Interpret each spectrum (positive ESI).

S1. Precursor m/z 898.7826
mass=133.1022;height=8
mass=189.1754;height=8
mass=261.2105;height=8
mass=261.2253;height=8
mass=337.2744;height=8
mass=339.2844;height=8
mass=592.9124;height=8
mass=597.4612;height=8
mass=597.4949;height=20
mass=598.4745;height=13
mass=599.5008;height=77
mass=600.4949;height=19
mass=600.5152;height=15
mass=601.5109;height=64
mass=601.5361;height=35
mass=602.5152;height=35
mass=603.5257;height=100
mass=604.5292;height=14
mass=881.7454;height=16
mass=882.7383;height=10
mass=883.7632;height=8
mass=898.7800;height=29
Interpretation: The ion is C57H104NO6+. Likely class: Glycerolipids. Estimated probability 0.97. Eluted at 8.4 min. CE 20.
Peak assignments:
  133.1022 C10H13+
  337.2744 C21H37O3+
  599.5008 C39H67O4+
  600.4949 C38H66NO4+
  600.5152 C35H70NO6+
  601.5361 C36H73O6+
  602.5152 C38H68NO4+
  898.7800 precursor

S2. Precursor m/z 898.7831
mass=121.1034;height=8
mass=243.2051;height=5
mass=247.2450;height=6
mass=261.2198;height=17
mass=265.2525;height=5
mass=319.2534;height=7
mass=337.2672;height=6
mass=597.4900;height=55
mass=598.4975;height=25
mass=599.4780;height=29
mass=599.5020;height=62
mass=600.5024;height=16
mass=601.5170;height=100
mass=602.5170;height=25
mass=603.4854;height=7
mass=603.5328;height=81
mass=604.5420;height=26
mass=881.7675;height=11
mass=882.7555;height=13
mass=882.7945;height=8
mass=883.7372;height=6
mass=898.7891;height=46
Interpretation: The ion is C57H104NO6+. Likely class: Glycerolipids. Estimated probability 0.99. Eluted at 8.4 min. CE 20.
Peak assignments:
  261.2198 C18H29O+
  265.2525 C18H33O+
  597.4900 C39H65O4+
  599.5020 C39H67O4+
  601.5170 C39H69O4+
  602.5170 C38H68NO4+
  603.5328 C39H71O4+
  881.7675 C57H101O6+ (loss of NH3)
  882.7555 C56H100NO6+ (loss of CH4)
  898.7891 precursor

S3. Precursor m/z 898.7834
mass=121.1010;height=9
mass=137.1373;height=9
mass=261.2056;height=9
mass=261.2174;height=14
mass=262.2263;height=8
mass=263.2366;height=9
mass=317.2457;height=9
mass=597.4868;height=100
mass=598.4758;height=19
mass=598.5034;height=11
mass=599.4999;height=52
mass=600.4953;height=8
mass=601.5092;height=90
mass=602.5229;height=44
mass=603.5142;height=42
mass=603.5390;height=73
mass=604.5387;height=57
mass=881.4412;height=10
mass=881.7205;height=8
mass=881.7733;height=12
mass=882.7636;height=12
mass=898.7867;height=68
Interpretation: The ion is C57H104NO6+. Likely class: Glycerolipids. Estimated probability 0.99. Eluted at 8.4 min. CE 20.
Peak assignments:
  261.2056 C14H29O4+
  263.2366 C18H31O+
  317.2457 C21H33O2+
  597.4868 C39H65O4+
  598.5034 C35H68NO6+
  599.4999 C39H67O4+
  600.4953 C38H66NO4+
  603.5390 C39H71O4+
  898.7867 precursor

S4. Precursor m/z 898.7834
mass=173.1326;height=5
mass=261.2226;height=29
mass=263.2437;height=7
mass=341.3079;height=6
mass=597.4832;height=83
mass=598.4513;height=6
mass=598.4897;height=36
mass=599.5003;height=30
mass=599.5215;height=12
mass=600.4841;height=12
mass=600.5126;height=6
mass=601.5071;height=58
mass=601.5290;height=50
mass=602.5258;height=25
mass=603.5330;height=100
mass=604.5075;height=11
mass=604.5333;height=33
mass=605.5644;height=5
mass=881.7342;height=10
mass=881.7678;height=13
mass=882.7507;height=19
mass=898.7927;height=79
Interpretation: The ion is C57H104NO6+. Likely class: Glycerolipids. Estimated probability 0.99. Eluted at 8.4 min. CE 20.
Peak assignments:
  173.1326 C13H17+
  261.2226 C18H29O+
  597.4832 C39H65O4+
  598.4897 C38H64NO4+
  599.5003 C39H67O4+
  599.5215 C36H71O6+
  603.5330 C39H71O4+
  605.5644 C43H73O+
  881.7678 C57H101O6+ (loss of NH3)
  882.7507 C56H100NO6+ (loss of CH4)
  898.7927 precursor

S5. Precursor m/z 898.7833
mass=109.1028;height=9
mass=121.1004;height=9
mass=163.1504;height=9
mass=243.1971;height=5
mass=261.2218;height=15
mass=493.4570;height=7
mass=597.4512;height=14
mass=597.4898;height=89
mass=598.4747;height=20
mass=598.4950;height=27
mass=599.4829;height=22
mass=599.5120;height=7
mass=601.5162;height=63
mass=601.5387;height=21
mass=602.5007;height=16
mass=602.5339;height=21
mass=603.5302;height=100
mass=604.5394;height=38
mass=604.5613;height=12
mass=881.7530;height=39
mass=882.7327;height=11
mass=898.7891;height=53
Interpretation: The ion is C57H104NO6+. Likely class: Glycerolipids. Estimated probability 0.99. Eluted at 8.4 min. CE 20.
Peak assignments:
  109.1028 C8H13+
  243.1971 C14H27O3+
  261.2218 C18H29O+
  493.4570 C32H61O3+
  597.4898 C39H65O4+
  601.5162 C39H69O4+
  601.5387 C36H73O6+
  602.5339 C35H72NO6+
  603.5302 C39H71O4+
  604.5613 C39H74NO3+
  881.7530 C57H101O6+ (loss of NH3)
  898.7891 precursor

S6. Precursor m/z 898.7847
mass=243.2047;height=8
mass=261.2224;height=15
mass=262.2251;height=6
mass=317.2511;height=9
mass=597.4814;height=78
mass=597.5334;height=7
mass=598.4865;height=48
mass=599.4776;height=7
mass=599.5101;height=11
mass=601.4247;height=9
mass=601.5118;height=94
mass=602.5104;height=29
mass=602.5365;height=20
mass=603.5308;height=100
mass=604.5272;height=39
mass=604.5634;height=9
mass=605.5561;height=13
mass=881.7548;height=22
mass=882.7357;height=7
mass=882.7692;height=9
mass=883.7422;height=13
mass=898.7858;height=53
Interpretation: The ion is C57H104NO6+. Likely class: Glycerolipids. Estimated probability 0.99. Eluted at 8.4 min. CE 20.
Peak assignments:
  261.2224 C18H29O+
  317.2511 C21H33O2+
  597.4814 C39H65O4+
  598.4865 C38H64NO4+
  602.5104 C38H68NO4+
  602.5365 C35H72NO6+
  603.5308 C39H71O4+
  604.5272 C38H70NO4+
  604.5634 C39H74NO3+
  605.5561 C39H73O4+
  881.7548 C57H101O6+ (loss of NH3)
  898.7858 precursor

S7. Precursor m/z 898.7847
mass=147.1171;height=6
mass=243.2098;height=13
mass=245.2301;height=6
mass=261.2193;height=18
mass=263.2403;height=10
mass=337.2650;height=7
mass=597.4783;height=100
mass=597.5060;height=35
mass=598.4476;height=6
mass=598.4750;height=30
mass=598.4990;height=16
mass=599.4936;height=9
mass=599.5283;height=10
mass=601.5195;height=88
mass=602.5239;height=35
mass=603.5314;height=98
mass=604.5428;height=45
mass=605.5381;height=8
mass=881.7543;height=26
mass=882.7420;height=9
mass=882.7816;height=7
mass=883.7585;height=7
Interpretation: The ion is C57H104NO6+. Likely class: Glycerolipids. Estimated probability 0.99. Eluted at 8.4 min. CE 20.
Peak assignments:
  147.1171 C11H15+
  243.2098 C18H27+
  261.2193 C18H29O+
  597.5060 C36H69O6+
  598.4990 C35H68NO6+
  599.5283 C36H71O6+
  601.5195 C39H69O4+
  603.5314 C39H71O4+
  881.7543 C57H101O6+ (loss of NH3)

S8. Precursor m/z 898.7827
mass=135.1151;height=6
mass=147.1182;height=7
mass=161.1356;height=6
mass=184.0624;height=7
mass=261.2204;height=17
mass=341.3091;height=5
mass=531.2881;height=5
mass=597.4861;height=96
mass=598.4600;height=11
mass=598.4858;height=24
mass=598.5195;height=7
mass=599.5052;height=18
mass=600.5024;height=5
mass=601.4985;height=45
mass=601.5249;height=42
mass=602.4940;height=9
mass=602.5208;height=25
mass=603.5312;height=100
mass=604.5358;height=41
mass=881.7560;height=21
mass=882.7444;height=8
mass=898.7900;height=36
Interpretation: The ion is C57H104NO6+. Likely class: Glycerolipids. Estimated probability 0.99. Eluted at 8.4 min. CE 20.
Peak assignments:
  135.1151 C10H15+
  147.1182 C11H15+
  184.0624 C8H10NO4+
  261.2204 C18H29O+
  597.4861 C39H65O4+
  598.4858 C38H64NO4+
  598.5195 C39H68NO3+
  599.5052 C39H67O4+
  600.5024 C38H66NO4+
  601.5249 C39H69O4+
  602.5208 C38H68NO4+
  603.5312 C39H71O4+
  881.7560 C57H101O6+ (loss of NH3)
  898.7900 precursor

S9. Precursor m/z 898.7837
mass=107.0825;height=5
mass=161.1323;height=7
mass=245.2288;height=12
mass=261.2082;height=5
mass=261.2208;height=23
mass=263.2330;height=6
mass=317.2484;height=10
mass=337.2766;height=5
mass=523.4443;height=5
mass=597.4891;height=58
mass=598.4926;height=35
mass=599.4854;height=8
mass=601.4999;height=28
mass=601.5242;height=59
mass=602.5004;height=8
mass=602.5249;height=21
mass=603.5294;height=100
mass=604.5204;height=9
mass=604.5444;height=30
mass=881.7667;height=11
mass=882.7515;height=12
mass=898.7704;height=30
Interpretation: The ion is C57H104NO6+. Likely class: Glycerolipids. Estimated probability 0.98. Eluted at 8.4 min. CE 20.
Peak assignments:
  161.1323 C12H17+
  245.2288 C18H29+
  261.2208 C18H29O+
  317.2484 C21H33O2+
  597.4891 C39H65O4+
  601.5242 C39H69O4+
  603.5294 C39H71O4+
  881.7667 C57H101O6+ (loss of NH3)
  882.7515 C56H100NO6+ (loss of CH4)

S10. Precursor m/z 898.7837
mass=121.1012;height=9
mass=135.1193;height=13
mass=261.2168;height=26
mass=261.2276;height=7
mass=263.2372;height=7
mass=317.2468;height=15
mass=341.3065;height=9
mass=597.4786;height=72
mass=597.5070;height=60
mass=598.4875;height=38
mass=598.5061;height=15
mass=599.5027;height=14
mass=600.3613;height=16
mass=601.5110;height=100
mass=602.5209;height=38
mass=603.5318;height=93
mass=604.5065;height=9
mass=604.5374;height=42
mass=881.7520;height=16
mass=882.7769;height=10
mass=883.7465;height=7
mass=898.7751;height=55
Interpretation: The ion is C57H104NO6+. Likely class: Glycerolipids. Estimated probability 0.99. Eluted at 8.4 min. CE 20.
Peak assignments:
  263.2372 C18H31O+
  317.2468 C21H33O2+
  341.3065 C21H41O3+
  597.5070 C36H69O6+
  598.4875 C38H64NO4+
  598.5061 C35H68NO6+
  599.5027 C39H67O4+
  602.5209 C38H68NO4+
  603.5318 C39H71O4+
  881.7520 C57H101O6+ (loss of NH3)
  898.7751 precursor

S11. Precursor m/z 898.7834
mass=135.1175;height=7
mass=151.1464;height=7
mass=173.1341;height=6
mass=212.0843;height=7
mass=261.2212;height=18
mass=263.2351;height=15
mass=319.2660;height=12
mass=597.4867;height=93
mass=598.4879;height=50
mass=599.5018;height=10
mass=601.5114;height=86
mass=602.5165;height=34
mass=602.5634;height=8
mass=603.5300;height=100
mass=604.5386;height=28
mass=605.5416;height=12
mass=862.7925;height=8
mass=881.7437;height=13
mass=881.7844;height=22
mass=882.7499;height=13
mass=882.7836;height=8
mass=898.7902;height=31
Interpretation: The ion is C57H104NO6+. Likely class: Glycerolipids. Estimated probability 0.99. Eluted at 8.4 min. CE 20.
Peak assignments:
  135.1175 C10H15+
  151.1464 C11H19+
  173.1341 C13H17+
  261.2212 C18H29O+
  263.2351 C18H31O+
  319.2660 C21H35O2+
  597.4867 C39H65O4+
  598.4879 C38H64NO4+
  599.5018 C39H67O4+
  603.5300 C39H71O4+
  882.7499 C56H100NO6+ (loss of CH4)
  898.7902 precursor

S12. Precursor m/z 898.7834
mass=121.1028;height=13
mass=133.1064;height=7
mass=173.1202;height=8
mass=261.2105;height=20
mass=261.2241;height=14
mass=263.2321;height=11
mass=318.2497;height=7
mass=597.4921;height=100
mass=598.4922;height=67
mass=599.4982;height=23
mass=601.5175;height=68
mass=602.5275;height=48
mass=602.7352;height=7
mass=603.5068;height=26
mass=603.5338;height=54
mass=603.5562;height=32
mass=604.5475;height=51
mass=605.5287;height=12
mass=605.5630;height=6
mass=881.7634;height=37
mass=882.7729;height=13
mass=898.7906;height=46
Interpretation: The ion is C57H104NO6+. Likely class: Glycerolipids. Estimated probability 0.93. Eluted at 8.4 min. CE 20.
Peak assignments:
  261.2241 C18H29O+
  597.4921 C39H65O4+
  601.5175 C39H69O4+
  603.5338 C39H71O4+
  603.5562 C36H75O6+
  604.5475 C35H74NO6+
  881.7634 C57H101O6+ (loss of NH3)
  898.7906 precursor

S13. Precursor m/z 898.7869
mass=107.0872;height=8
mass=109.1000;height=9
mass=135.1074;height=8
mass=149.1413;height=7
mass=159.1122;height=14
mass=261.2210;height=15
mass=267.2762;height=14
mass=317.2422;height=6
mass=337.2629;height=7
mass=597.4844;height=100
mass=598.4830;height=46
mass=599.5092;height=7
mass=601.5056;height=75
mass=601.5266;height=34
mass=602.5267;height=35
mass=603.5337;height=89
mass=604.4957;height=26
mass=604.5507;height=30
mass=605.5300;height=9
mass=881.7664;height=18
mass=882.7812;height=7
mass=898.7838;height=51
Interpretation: The ion is C57H104NO6+. Likely class: Glycerolipids. Estimated probability 0.98. Eluted at 8.4 min. CE 20.
Peak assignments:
  107.0872 C8H11+
  109.1000 C8H13+
  261.2210 C18H29O+
  597.4844 C39H65O4+
  598.4830 C38H64NO4+
  599.5092 C39H67O4+
  603.5337 C39H71O4+
  604.4957 C37H66NO5+
  604.5507 C35H74NO6+
  881.7664 C57H101O6+ (loss of NH3)
  898.7838 precursor

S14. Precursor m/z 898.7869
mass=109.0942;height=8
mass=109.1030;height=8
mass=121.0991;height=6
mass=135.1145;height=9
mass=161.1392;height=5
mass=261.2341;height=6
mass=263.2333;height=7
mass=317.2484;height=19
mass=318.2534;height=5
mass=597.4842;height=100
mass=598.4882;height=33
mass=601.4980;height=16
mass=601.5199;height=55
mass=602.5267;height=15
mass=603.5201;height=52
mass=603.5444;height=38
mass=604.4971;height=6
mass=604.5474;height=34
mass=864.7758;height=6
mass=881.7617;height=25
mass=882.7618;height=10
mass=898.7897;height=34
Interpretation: The ion is C57H104NO6+. Likely class: Glycerolipids. Estimated probability 0.95. Eluted at 8.4 min. CE 20.
Peak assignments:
  109.1030 C8H13+
  317.2484 C21H33O2+
  597.4842 C39H65O4+
  601.5199 C39H69O4+
  604.4971 C37H66NO5+
  604.5474 C35H74NO6+
  881.7617 C57H101O6+ (loss of NH3)
  882.7618 C56H100NO6+ (loss of CH4)
  898.7897 precursor

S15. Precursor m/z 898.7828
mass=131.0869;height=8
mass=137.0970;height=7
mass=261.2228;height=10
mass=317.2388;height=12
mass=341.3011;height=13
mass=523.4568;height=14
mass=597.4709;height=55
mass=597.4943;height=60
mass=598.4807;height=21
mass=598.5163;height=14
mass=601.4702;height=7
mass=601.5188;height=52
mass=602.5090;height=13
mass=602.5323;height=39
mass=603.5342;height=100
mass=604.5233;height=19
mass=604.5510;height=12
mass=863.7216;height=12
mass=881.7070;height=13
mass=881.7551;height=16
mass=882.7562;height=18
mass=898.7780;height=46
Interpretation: The ion is C57H104NO6+. Likely class: Glycerolipids. Estimated probability 0.92. Eluted at 8.4 min. CE 20.
Peak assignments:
  131.0869 C10H11+
  137.0970 C9H13O+
  261.2228 C18H29O+
  523.4568 C36H59O2+
  598.4807 C38H64NO4+
  598.5163 C39H68NO3+
  601.5188 C39H69O4+
  602.5090 C38H68NO4+
  602.5323 C35H72NO6+
  603.5342 C39H71O4+
  604.5233 C38H70NO4+
  604.5510 C35H74NO6+
  881.7551 C57H101O6+ (loss of NH3)
  882.7562 C56H100NO6+ (loss of CH4)
  898.7780 precursor

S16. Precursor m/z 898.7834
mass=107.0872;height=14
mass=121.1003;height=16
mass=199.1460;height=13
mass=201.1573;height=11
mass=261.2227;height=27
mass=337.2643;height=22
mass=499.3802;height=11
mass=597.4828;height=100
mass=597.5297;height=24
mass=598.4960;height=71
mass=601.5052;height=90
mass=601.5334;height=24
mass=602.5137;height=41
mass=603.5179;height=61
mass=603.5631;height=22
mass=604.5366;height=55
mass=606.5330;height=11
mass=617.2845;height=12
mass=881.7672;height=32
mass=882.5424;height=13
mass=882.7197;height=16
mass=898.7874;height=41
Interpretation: The ion is C57H104NO6+. Likely class: Glycerolipids. Estimated probability 0.96. Eluted at 8.5 min. CE 20.
Peak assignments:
  107.0872 C8H11+
  199.1460 C15H19+
  261.2227 C18H29O+
  499.3802 C32H51O4+
  597.4828 C39H65O4+
  597.5297 C40H69O3+
  601.5334 C36H73O6+
  602.5137 C38H68NO4+
  604.5366 C38H70NO4+
  881.7672 C57H101O6+ (loss of NH3)
  898.7874 precursor

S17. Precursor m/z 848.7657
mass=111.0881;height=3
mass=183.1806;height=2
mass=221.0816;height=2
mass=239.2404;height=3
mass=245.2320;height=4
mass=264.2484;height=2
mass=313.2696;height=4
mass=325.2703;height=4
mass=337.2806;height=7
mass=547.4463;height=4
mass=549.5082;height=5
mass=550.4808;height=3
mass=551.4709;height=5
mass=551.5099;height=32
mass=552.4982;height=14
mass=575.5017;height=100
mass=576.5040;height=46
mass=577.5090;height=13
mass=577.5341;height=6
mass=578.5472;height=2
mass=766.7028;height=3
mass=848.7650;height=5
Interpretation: The ion is C53H102NO6+. Likely class: Glycerolipids. Estimated probability 0.99. Eluted at 8.5 min. CE 20.
Peak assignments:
  551.4709 C34H63O5+
  552.4982 C34H66NO4+
  575.5017 C37H67O4+
  848.7650 precursor

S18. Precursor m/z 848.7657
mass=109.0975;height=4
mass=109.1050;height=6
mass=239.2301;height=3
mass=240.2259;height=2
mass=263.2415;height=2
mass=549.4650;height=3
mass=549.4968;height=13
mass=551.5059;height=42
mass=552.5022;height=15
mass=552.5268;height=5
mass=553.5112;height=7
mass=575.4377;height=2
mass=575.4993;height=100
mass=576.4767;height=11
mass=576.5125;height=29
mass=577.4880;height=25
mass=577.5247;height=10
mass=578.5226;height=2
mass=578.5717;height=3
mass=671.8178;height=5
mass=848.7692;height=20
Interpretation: Lipid: TG 50:2 (C53H98O6, [M+NH4]+). Eluted at 8.5 min. CE 20.
Peak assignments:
  551.5059 C35H67O4+
  552.5022 C34H66NO4+
  575.4993 C37H67O4+
  577.4880 C36H65O5+
  577.5247 C37H69O4+
  848.7692 precursor

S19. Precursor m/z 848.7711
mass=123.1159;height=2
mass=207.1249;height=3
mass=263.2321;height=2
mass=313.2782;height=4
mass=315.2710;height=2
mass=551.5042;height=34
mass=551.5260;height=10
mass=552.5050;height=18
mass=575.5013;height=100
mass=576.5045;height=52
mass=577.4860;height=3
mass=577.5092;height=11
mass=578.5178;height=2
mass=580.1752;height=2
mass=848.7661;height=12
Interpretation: The ion is C53H102NO6+. Likely class: Glycerolipids. Estimated probability 0.99. Eluted at 8.5 min. CE 20.
Peak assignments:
  551.5042 C35H67O4+
  552.5050 C34H66NO4+
  575.5013 C37H67O4+
  576.5045 C36H66NO4+
  848.7661 precursor

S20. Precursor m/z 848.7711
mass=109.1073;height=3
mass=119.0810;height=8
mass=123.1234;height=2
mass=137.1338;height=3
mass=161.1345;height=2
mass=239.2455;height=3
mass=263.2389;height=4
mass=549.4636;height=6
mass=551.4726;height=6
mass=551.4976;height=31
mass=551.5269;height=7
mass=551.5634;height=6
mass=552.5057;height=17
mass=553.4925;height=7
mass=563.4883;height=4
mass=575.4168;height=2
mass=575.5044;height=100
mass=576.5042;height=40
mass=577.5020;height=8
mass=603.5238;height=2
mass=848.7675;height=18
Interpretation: The ion is C53H102NO6+. Estimated probability 0.99. Eluted at 8.5 min. CE 20.
Peak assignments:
  263.2389 C18H31O+
  551.4726 C34H63O5+
  551.4976 C35H67O4+
  575.5044 C37H67O4+
  576.5042 C36H66NO4+
  848.7675 precursor

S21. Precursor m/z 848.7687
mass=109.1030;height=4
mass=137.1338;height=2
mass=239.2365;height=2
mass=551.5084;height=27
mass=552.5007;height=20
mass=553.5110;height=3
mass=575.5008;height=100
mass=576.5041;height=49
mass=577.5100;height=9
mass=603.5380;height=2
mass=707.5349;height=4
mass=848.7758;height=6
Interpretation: The ion is C53H102NO6+. Likely class: Glycerolipids. Estimated probability 0.99. Eluted at 8.5 min. CE 20.
Peak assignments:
  109.1030 C8H13+
  551.5084 C35H67O4+
  552.5007 C34H66NO4+
  575.5008 C37H67O4+
  848.7758 precursor

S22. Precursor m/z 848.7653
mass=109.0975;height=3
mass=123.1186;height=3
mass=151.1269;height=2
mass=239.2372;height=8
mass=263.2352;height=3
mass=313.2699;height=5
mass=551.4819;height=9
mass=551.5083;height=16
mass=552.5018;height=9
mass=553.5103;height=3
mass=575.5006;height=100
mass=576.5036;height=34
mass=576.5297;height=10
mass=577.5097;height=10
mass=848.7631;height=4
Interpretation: The ion is C53H102NO6+. Likely class: Glycerolipids. Estimated probability 0.99. Eluted at 8.5 min. CE 20.
Peak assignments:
  239.2372 C16H31O+
  551.5083 C35H67O4+
  552.5018 C34H66NO4+
  575.5006 C37H67O4+
  576.5297 C37H70NO3+
  848.7631 precursor

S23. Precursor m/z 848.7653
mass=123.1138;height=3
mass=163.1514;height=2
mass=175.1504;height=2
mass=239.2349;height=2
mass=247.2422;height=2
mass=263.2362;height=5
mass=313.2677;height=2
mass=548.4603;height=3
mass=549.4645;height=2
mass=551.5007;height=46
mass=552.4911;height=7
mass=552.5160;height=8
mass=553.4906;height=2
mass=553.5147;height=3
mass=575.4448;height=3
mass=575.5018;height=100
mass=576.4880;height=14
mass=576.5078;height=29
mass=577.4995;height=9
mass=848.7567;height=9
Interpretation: triacylglycerol; TG 50:2; C53H98O6; [M+NH4]+. Eluted at 8.5 min. CE 20.
Peak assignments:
  263.2362 C18H31O+
  551.5007 C35H67O4+
  575.5018 C37H67O4+

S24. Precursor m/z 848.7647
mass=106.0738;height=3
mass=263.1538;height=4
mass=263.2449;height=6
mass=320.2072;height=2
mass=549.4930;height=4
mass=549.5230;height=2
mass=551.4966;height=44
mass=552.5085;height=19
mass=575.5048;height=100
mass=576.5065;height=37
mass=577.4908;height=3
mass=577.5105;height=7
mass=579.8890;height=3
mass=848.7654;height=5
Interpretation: The ion is C53H102NO6+. Estimated probability 0.99. Eluted at 8.5 min. CE 20.
Peak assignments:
  549.4930 C35H65O4+
  575.5048 C37H67O4+
  848.7654 precursor

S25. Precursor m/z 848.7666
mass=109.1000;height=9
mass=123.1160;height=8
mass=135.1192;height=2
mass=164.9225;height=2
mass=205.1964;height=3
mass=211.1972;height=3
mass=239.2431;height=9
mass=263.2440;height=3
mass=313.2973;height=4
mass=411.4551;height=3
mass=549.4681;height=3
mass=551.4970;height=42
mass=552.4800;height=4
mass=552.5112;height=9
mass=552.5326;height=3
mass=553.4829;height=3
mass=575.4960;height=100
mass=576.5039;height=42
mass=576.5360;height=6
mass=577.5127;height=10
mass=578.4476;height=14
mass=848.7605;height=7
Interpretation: The ion is C53H102NO6+. Likely class: Glycerolipids. Estimated probability 1.00. Eluted at 8.5 min. CE 20.
Peak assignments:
  109.1000 C8H13+
  123.1160 C9H15+
  576.5039 C36H66NO4+
  576.5360 C37H70NO3+
  577.5127 C37H69O4+
  848.7605 precursor

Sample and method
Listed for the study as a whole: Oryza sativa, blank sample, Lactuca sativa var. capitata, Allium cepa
Acquired on: Waters Xevo G2 Q-Tof
Sample: tissue: leaf, stem; growth med: soil (promix and vermiculite); organism: Citrullus lanatus subsp. Vulgaris; cultivar: sugar moon
Title: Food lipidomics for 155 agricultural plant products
